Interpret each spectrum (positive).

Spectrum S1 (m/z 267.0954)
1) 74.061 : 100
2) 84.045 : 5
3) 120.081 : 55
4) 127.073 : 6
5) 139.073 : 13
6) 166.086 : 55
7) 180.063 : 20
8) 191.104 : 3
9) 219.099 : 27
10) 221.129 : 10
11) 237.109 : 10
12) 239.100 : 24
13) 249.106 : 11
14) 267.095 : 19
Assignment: Likely formula C10H16N2O5 ([M+Na]+, ion C10H16N2NaO5+). Likely class: Carboxylic acids and derivatives. This ion alone may not settle the call. (p = 0.91). tR 401 s.
Annotated peaks: 74.061 = C3H8NO+ (loss of C7H8NNaO4) | 84.045 = C4H6NO+ (loss of C6H10NNaO4) | 120.081 = C8H10N+ (loss of C2H6NNaO5) | 127.073 = C5H12NaO2+ (loss of C5H4N2O3) | 139.073 = C6H12NaO2+ (loss of C4H4N2O3) | 166.086 = C9H12NO2+ (loss of CH4NNaO3) | 180.063 = C7H11NNaO3+ (loss of C3H5NO2) | 219.099 = C8H15N2O5+ (loss of C2HNa) | 239.100 = C9H16N2NaO4+ (loss of CO) | 267.095 = precursor

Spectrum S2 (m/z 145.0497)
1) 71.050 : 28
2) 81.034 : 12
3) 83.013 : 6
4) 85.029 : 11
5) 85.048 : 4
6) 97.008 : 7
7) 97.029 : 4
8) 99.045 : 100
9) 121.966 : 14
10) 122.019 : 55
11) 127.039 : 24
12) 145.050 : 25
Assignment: The ion is C6H9O4+. (p = 1.00). tR 409 s.
Annotated peaks: 71.050 = C4H7O+ (loss of C2H2O3) | 81.034 = C5H5O+ (loss of CH2O2 + H2O) | 83.013 = C4H3O2+ (loss of C2H6O2) | 85.029 = C4H5O2+ (loss of C2H4O2) | 99.045 = C5H7O2+ (loss of CH2O2) | 127.039 = C6H7O3+ (loss of H2O) | 145.050 = precursor

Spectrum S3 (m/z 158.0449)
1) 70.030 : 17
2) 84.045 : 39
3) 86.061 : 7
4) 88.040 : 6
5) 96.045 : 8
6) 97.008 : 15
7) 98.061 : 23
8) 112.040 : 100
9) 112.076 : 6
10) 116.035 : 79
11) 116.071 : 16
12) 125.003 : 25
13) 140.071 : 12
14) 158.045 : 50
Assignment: The ion is C6H8NO4+. (p = 0.99). tR 413 s.
Candidates, with the chance of each: 3-hydroxy-2-(2-oxopropanoylamino)propanoic acid, CC(=O)C(=O)NC(CO)C(=O)O as [M+H-H2O]+: 8% | 2-(ethynylamino)butanedioic acid, C#CNC(CC(=O)O)C(=O)O as [M+H]+: 8% | Clavam-2-carboxylate, O=C(O)C1CN2C(=O)CC2O1 as [M+H]+: 4% | none of these: 80%
Annotated peaks: 70.030 = C3H4NO+ (loss of C3H4O3) | 84.045 = C4H6NO+ (loss of C2H2O3) | 86.061 = C4H8NO+ (loss of C2O3) | 88.040 = C3H6NO2+ (loss of C3H2O2) | 96.045 = C5H6NO+ (loss of CH2O3) | 112.040 = C5H6NO2+ (loss of CH2O2) | 116.035 = C4H6NO3+ (loss of C2H2O) | 158.045 = precursor

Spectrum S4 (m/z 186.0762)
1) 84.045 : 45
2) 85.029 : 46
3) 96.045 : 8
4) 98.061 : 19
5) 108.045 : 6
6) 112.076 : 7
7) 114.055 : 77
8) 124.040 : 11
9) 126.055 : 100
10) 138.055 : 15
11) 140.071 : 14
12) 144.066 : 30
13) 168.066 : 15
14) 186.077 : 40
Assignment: The ion is C8H12NO4+. (p = 1.00). tR 417 s.
Annotated peaks: 84.045 = C4H6NO+ (loss of C4H6O3) | 85.029 = C4H5O2+ (loss of C4H7NO2) | 96.045 = C5H6NO+ (loss of C3H6O3) | 98.061 = C5H8NO+ (loss of C3H4O3) | 108.045 = C6H6NO+ (loss of C2H6O3) | 112.076 = C6H10NO+ (loss of C2H2O3) | 114.055 = C5H8NO2+ (loss of C3H4O2) | 124.040 = C6H6NO2+ (loss of C2H6O2) | 126.055 = C6H8NO2+ (loss of C2H4O2) | 138.055 = C7H8NO2+ (loss of CH4O2) | 140.071 = C7H10NO2+ (loss of CH2O2) | 144.066 = C6H10NO3+ (loss of C2H2O) | 168.066 = C8H10NO3+ (loss of H2O) | 186.077 = precursor

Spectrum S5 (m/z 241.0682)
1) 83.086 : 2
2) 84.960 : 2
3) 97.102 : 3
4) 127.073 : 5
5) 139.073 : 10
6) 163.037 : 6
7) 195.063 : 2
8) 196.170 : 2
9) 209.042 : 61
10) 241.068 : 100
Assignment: Likely formula C9H14O6 ([M+Na]+, ion C9H14NaO6+). (p = 0.95). tR 420 s.
Annotated peaks: 127.073 = C5H12NaO2+ (loss of C4H2O4) | 139.073 = C6H12NaO2+ (loss of C3H2O4) | 163.037 = C7H8NaO3+ (loss of C2H6O3) | 209.042 = C8H10NaO5+ (loss of CH4O) | 241.068 = precursor

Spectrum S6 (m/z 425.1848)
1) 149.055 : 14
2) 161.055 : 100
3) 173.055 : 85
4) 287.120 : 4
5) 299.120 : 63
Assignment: Unknown. tR 429 s.

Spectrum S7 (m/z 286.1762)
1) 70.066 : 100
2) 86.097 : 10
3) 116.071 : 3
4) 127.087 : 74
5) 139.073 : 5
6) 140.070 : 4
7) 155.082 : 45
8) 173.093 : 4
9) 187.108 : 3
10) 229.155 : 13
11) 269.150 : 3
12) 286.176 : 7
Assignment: Likely formula C13H23N3O4 ([M+H]+, ion C13H24N3O4+). (p = 0.98). tR 431 s.
Candidates for C13H23N3O4 [M+H]+, with the chance of each: Gly-Pro-Ile, CCC(C)C(NC(=O)C1CCCN1C(=O)CN)C(=O)O: 16% | Gly-Pro-Leu, CC(C)CC(NC(=O)C1CCCN1C(=O)CN)C(=O)O: 10% | none of these: 74%
Annotated peaks: 70.066 = C4H8N+ | 86.097 = C5H12N+ | 127.087 = C6H11N2O+ (loss of C7H13NO3) | 140.070 = C7H10NO2+ (loss of C6H14N2O2) | 155.082 = C7H11N2O2+ (loss of C6H13NO2) | 229.155 = C11H21N2O3+ (loss of C2H3NO) | 286.176 = precursor

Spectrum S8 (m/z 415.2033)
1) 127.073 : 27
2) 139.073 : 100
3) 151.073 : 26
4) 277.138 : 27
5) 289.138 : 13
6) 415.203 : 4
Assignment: No annotation. tR 432 s.

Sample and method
The study covers: Fungi, Bacteria, Eukaryota
Preparation in this study: Sediment extracts analysed by UHPLC coupled to Q Exactive Orbitrap mass spectrometer.
Material: ocean sediment
Method: UHPLC Q Exactive Orbitrap
Dataset: Ocean Sediments
